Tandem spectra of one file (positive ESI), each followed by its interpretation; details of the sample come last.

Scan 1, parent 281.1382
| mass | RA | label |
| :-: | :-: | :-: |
| 57.0340 | 9 | C3H5O+ |
| 61.0289 | 9 | C2H5O2+ |
| 69.0339 | 36 | C4H5O+ |
| 81.0337 | 4 | C5H5O+ |
| 83.0493 | 11 | C5H7O+ |
| 85.0286 | 11 | C4H5O2+ |
| 91.0390 | 6 | C3H7O3+ |
| 107.0856 | 46 | C8H11+ |
| 111.0441 | 9 | C6H7O2+ |
| 119.0856 | 8 | C9H11+ |
| 129.0547 | 9 | C6H9O3+ |
| 135.0805 | 100 | C9H11O+ |
| 147.0653 | 7 | C6H11O4+ |
-> Composition C15H21O5+; not identified further. Estimated probability 1.00. Elutes at 670 s.
Structure candidates for C15H22O6 [M+H-H2O]+, most likely first: 0.27 Cc1ccc(C2OC(CO)C(O)C(C(O)CO)O2)cc1C; 0.09 Cc1ccc(C2OCC(O)C(C(O)C(O)CO)O2)cc1C; 0.07 Cc1ccc(C2OCC(O)C(C(O)C(O)CO)O2)c(C)c1; 0.57 other

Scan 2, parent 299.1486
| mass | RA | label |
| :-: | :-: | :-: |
| 55.0548 | 4 |  |
| 57.0340 | 6 | C3H5O+ |
| 61.0289 | 6 | C2H5O2+ |
| 69.0339 | 86 | C4H5O+ |
| 71.0495 | 5 | C4H7O+ |
| 83.0493 | 29 | C5H7O+ |
| 85.0285 | 23 | C4H5O2+ |
| 87.0442 | 9 | C4H7O2+ |
| 99.0441 | 6 | C5H7O2+ |
| 103.0390 | 8 | C4H7O3+ |
| 107.0856 | 48 | C8H11+ |
| 111.0441 | 27 | C6H7O2+ |
| 119.0855 | 6 | C9H11+ |
| 129.0546 | 45 | C6H9O3+ |
| 135.0805 | 100 | C9H11O+ |
| 147.0652 | 26 | C6H11O4+ |
| 165.0759 | 13 | C6H13O5+ |
-> C15H23O6+; most likely C15H22O6 as [M+H]+. No structure assigned. Estimated probability 0.98. Elutes at 671 s.
Structure candidates for C15H22O6 [M+H]+, most likely first: 0.14 Cc1ccc(C2OCC(O)C(C(O)C(O)CO)O2)cc1C; 0.11 Cc1ccc(C2OC(CO)C(O)C(C(O)CO)O2)cc1C; 0.05 Cc1ccc(C2OCC(O)C(C(O)C(O)CO)O2)c(C)c1; 0.70 other

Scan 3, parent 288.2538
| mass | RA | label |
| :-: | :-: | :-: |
| 70.0655 | 8 | C4H8N+ |
| 88.0758 | 52 | C4H10NO+ |
| 106.0863 | 100 | C4H12NO2+ |
| 227.2007 | 22 | C14H27O2+ |
| 270.2430 | 3 | C16H32NO2+ |
| 288.2535 | 17 | C16H34NO3+ precursor |
-> C16H33NO3, seen as [M+H]+. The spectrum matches Lauryl diethanolamide, CCCCCCCCCCCC(=O)N(CCO)CCO (MSI level 2). Chain isomers are possible. Elutes at 674 s.

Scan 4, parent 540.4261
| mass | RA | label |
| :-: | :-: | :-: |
| 62.0605 | 5 | C2H8NO+ |
| 67.0546 | 3 |  |
| 81.0701 | 20 | C6H9+ |
| 84.0810 | 8 | C5H10N+ |
| 95.0856 | 4 | C7H11+ |
| 102.0914 | 36 | C5H12NO+ |
| 123.1169 | 50 | C9H15+ |
| 283.2634 | 59 | C18H35O2+ |
| 340.3214 | 100 | C21H42NO2+ |
| 366.3371 | 4 |  |
| 540.4263 | 21 | C31H58NO6+ precursor |
-> Composition C31H58NO6+; not identified further. Class: Fatty Acyls. Estimated probability 0.99. Elutes at 679 s.

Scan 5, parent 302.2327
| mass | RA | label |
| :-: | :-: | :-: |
| 56.0500 | 9 | C3H6N+ |
| 57.0704 | 5 | C4H9+ |
| 71.0859 | 3 |  |
| 74.0603 | 33 | C3H8NO+ |
| 83.0857 | 5 | C6H11+ |
| 95.0857 | 6 | C7H11+ |
| 102.0550 | 63 | C4H8NO2+ |
| 109.1012 | 9 | C8H13+ |
| 120.0656 | 100 | C4H10NO3+ |
| 284.2222 | 19 | C16H30NO3+ |
| 302.2324 | 5 | C16H32NO4+ precursor |
-> C16H32NO4+; most likely C16H31NO4 as [M+H]+. No structure assigned. Estimated probability 0.99. Elutes at 680 s.
Structure candidates for C16H31NO4 [M+H]+, most likely first: 0.21 Thr-C12:0, CCCCCCCCCCCC(=O)NC(C(=O)O)C(C)O; 0.79 other

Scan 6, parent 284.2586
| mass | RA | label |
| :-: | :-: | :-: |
| 55.0548 | 3 | C4H7+ |
| 57.0704 | 2 | C4H9+ |
| 60.0449 | 37 | C2H6NO+ |
| 60.0813 | 4 | C3H10N+ |
| 67.0547 | 9 | C5H7+ |
| 69.0702 | 12 | C5H9+ |
| 70.0654 | 3 | C4H8N+ |
| 81.0701 | 17 | C6H9+ |
| 83.0856 | 8 | C6H11+ |
| 84.0442 | 2 | C4H6NO+ |
| 95.0857 | 14 | C7H11+ |
| 97.1009 | 4 | C7H13+ |
| 102.0549 | 3 | C4H8NO2+ |
| 108.8947 | 2 |  |
| 109.1012 | 9 | C8H13+ |
| 123.1163 | 3 | C9H15+ |
| 124.1578 | 2 |  |
| 150.1368 | 2 |  |
| 224.2372 | 20 | C15H30N+ |
| 242.2483 | 21 | C15H32NO+ |
| 266.2491 | 14 | C17H32NO+ |
| 284.2589 | 100 | C17H34NO2+ precursor |
-> Composition C17H34NO2+; not identified further. Estimated probability 1.00. Elutes at 684 s.

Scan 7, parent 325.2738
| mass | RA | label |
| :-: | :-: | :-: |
| 55.0548 | 15 | C4H7+ |
| 57.0341 | 11 | C3H5O+ |
| 57.0705 | 12 | C4H9+ |
| 67.0546 | 12 | C5H7+ |
| 69.0703 | 30 | C5H9+ |
| 71.0859 | 8 | C5H11+ |
| 79.0544 | 6 | C6H7+ |
| 81.0701 | 24 | C6H9+ |
| 83.0858 | 18 | C6H11+ |
| 93.0701 | 10 | C7H9+ |
| 95.0160 | 3 |  |
| 95.0856 | 26 | C7H11+ |
| 97.0651 | 5 | C6H9O+ |
| 97.1014 | 14 | C7H13+ |
| 107.0854 | 9 | C8H11+ |
| 109.1012 | 14 | C8H13+ |
| 111.0804 | 4 | C7H11O+ |
| 121.1012 | 12 | C9H13+ |
| 123.1169 | 5 | C9H15+ |
| 135.1168 | 9 | C10H15+ |
| 149.1330 | 9 | C11H17+ |
| 325.2744 | 100 | C20H37O3+ precursor |
-> C20H37O3+; most likely C20H38O4 as [M+H-H2O]+. No structure assigned. Estimated probability 0.91. Elutes at 685 s.

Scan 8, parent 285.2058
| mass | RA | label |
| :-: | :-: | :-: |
| 55.0548 | 19 | C4H7+ |
| 67.0546 | 34 | C5H7+ |
| 69.0702 | 20 | C5H9+ |
| 81.0702 | 43 | C6H9+ |
| 83.0857 | 36 | C6H11+ |
| 85.0286 | 47 |  |
| 93.0700 | 34 | C7H9+ |
| 95.0856 | 47 | C7H11+ |
| 97.1012 | 36 | C7H13+ |
| 105.0699 | 21 | C8H9+ |
| 107.0854 | 24 | C8H11+ |
| 109.1013 | 29 | C8H13+ |
| 113.0234 | 66 |  |
| 119.0855 | 29 | C9H11+ |
| 121.1014 | 32 | C9H13+ |
| 133.1014 | 29 | C10H13+ |
| 163.1486 | 39 |  |
| 189.1640 | 48 | C14H21+ |
| 203.1795 | 19 | C15H23+ |
| 221.1901 | 22 | C15H25O+ |
| 249.1853 | 52 | C16H25O2+ |
| 267.1958 | 100 | C16H27O3+ |
-> Level 3: related to the [M+H]+ ion of Acaranoic acid, CCCCCCCCCCC1CC(C(=O)O)C(C)C(=O)O1, with -CH2 (-14.0157 Da). So [M+H]+ of C16H28O4. The link is tentative. Elutes at 687 s.

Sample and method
Source given for the study: 818|Bacteroides thetaiotaomicron
Acquired on: Q Exactive
Preparation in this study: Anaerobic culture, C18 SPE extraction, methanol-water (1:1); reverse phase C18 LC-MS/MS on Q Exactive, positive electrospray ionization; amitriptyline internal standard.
Sample: medium: PSB; method: C18 reverse phase, positive mode, Q Exactive; time: 72 h; treatment: Fries extract; extract: C18 SPE, methanol-water (1:1)
Project: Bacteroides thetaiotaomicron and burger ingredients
